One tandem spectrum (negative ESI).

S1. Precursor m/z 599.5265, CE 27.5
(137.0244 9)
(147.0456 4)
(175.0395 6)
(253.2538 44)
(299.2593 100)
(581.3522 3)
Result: Ion formula probably C36H71O6-. (p = 0.83).
Peak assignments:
299.2593: C18H35O3-
253.2538: C17H33O-
137.0244: C7H5O3-

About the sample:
Study organism: Coptis chinensis
Acquired on: Q Exactive
Data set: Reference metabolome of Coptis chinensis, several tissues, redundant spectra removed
